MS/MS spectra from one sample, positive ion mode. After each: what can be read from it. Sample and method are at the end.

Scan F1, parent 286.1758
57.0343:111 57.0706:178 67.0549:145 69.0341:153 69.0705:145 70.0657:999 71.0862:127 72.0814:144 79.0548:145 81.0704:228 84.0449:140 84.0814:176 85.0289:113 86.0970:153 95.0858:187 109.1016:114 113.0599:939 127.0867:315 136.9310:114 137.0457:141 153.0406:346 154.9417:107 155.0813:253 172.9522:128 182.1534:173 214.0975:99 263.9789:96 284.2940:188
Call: Ion C13H24N3O4+, likely [M+H]+ of C13H23N3O4; structure open. tR 73 s.

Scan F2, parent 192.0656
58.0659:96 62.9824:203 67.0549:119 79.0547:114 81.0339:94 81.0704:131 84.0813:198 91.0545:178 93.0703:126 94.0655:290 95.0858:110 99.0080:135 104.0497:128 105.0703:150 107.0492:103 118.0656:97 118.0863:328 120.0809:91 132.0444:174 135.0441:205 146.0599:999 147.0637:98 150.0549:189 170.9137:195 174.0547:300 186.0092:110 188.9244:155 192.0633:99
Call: Ion formula C10H10NO3+; adduct and structure open. Possibly formed in the source. tR 29 s.

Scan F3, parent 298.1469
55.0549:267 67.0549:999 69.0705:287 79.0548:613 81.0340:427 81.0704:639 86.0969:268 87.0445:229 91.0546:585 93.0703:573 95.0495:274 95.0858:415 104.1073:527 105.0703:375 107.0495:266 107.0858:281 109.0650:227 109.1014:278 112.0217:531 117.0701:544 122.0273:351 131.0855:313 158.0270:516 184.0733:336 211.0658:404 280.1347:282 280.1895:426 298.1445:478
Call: Precursor ion composition C15H24NO3S+; no structure assigned. tR 141 s.

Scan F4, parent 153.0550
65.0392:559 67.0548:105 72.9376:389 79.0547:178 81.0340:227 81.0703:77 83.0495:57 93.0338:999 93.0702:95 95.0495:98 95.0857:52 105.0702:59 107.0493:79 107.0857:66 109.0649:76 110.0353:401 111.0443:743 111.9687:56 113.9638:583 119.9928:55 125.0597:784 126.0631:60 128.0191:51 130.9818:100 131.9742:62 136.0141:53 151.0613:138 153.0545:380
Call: Ion C8H9O3+, likely [M+H]+ of C8H8O3; structure open. tR 128 s.

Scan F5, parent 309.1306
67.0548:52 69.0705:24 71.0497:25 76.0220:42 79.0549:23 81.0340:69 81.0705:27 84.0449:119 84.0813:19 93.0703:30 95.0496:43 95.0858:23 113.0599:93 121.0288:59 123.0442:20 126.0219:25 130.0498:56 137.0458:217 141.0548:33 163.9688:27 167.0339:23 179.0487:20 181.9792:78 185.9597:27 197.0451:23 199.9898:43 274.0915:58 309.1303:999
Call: Ion formula C14H22NaO6+; adduct and structure open. Another ion of the same compound would help confirm this. tR 108 s.

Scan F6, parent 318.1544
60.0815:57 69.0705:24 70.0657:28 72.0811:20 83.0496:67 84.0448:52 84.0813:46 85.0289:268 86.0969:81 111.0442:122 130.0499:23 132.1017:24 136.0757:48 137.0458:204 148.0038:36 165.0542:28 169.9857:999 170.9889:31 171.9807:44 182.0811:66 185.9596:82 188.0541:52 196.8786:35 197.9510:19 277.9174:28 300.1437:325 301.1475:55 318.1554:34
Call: Ion formula C14H24NO7+; adduct and structure open. tR 26 s.

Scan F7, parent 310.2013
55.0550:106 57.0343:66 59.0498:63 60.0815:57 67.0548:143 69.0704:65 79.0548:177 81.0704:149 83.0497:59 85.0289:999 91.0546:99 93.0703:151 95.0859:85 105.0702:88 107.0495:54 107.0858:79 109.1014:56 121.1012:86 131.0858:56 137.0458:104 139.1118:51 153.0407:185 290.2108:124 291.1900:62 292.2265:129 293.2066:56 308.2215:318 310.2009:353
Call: [M+H]+ of CAR 10:3, C17H27NO4 (rule-based lipid annotation). Double-bond position and branching are not determined. tR 147 s.

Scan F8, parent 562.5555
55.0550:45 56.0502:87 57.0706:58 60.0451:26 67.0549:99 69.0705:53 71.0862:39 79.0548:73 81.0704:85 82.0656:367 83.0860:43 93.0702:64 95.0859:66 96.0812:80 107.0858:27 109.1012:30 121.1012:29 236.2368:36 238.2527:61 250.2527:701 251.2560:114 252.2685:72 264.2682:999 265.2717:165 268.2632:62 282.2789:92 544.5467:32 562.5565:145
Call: Ion formula C37H72NO2+; adduct and structure open. tR 255 s.

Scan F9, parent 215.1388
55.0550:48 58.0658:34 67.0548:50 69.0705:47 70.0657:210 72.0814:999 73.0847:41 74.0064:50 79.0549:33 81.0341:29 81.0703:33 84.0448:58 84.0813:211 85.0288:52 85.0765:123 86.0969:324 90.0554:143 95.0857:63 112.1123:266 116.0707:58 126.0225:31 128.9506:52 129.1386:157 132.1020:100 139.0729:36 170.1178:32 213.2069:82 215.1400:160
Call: Ion C10H19N2O3+, likely [M+H]+ of C10H18N2O3; structure open. tR 25 s.

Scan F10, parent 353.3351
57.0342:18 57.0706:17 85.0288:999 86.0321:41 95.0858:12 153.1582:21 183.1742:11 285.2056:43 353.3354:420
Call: No confident match or formula. tR 160 s.

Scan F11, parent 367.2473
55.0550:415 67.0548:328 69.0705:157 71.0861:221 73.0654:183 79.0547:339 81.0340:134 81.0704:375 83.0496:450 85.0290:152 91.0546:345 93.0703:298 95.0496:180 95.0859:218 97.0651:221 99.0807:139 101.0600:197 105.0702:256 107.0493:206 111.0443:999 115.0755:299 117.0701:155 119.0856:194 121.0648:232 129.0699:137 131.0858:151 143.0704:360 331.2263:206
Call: Ion formula C21H35O5+; adduct and structure open. tR 154 s.

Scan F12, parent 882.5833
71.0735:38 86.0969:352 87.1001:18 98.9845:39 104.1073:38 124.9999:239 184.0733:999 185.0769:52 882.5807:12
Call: Unknown. tR 188 s.

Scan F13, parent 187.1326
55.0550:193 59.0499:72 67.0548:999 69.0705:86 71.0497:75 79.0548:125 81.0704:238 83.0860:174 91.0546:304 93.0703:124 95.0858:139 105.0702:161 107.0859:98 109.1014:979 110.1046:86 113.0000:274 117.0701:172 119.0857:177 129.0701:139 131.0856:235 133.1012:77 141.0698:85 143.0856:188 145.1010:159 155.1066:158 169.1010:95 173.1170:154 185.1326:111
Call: Ion C10H19O3+, likely [M+H]+ of C10H18O3; structure open. tR 162 s.
Ranked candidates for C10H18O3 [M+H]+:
  Methyl 9-oxononanoate, COC(=O)CCCCCCCC=O (0.33)
  other (0.67)

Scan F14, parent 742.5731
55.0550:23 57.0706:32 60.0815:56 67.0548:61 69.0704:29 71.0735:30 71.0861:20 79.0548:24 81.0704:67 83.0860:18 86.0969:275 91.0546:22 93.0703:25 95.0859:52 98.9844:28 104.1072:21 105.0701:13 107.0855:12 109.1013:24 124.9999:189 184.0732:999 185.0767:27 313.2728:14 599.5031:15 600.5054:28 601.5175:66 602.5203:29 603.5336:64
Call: ether phosphatidylcholine; PC O-34:3; C42H80NO7P; [M+H]+. tR 232 s.

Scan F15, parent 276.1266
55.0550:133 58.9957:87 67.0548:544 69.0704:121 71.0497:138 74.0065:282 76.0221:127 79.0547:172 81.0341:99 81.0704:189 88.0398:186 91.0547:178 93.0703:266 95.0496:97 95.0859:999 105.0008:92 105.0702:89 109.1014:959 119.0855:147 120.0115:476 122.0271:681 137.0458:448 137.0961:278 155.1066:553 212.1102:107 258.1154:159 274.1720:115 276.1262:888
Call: Ion formula C12H22NO4S+; adduct and structure open. tR 139 s.

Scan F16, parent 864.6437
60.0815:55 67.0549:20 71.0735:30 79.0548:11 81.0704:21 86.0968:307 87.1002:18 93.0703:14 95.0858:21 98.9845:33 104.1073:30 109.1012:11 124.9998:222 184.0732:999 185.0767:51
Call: phosphatidylcholine; PC 42:5; C50H90NO8P; [M+H]+. tR 263 s.

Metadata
Source: Mus musculus
Instrument: Q Exactive
Sample: extract: methanol-water (1:1); material: heart slices; treatment: carnitine; latitude and longitude as deposited: 35.19 N, 97.44 W; method: C8 column, positive mode, Q Exactive
Project: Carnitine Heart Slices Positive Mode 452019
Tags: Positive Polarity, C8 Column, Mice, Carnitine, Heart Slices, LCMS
